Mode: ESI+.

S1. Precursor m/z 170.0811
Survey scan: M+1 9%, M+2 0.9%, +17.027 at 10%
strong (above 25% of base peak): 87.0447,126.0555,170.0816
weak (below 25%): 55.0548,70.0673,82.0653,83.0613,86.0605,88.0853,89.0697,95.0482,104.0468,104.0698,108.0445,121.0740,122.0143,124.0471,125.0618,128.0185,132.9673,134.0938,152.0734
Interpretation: Fragments: 126.0555 C6H8NO2+, 87.0447 C4H7O2+. Ion formula C8H12NO3+; adduct and structure open. Confidence 0.96. Eluted at 1.1 min. Energy setting: 15.

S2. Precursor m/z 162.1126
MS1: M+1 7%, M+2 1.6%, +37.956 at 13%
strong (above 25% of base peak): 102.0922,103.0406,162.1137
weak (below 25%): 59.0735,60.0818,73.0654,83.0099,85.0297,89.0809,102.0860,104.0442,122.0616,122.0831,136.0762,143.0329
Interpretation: Ion formula C7H16NO3+; adduct and structure open. Confidence 0.99. Eluted at 0.8 min. Energy setting: 15.

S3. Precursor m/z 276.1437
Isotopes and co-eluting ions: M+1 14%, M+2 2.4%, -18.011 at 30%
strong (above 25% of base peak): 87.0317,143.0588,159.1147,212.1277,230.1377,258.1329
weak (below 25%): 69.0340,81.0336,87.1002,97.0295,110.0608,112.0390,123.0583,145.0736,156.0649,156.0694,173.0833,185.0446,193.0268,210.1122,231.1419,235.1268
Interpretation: Tentative composition C12H22NO6+. Confidence 0.82. Eluted at 1.4 min. Energy setting: 15.

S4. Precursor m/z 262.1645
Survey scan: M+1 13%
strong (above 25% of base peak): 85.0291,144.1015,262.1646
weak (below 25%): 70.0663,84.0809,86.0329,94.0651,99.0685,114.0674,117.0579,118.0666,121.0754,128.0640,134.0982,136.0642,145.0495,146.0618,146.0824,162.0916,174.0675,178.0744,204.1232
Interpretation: CAR 5:0;O, C12H23NO5, [M+H]+; acylcarnitine by its class-specific fragments. Only the carbons, unsaturation and extra oxygens of the chain are known. Eluted at 1.5 min. Energy setting: 15.

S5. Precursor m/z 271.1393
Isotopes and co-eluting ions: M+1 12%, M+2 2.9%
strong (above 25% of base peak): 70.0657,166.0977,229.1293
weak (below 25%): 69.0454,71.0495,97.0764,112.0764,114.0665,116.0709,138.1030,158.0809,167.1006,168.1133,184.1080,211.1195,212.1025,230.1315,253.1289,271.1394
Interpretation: C11H19N4O4+; most likely C11H18N4O4 as [M+H]+. No structure assigned. Confidence 0.97. Eluted at 1.0 min. Energy setting: 15.
Chance of each structure for C11H18N4O4 [M+H]+: CC(=O)NC(CCCN=C1NC(=O)C(C)N1)C(=O)O (in silico) (0.20); something else (0.80)

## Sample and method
Instrument: Waters SYNAPT G2-S
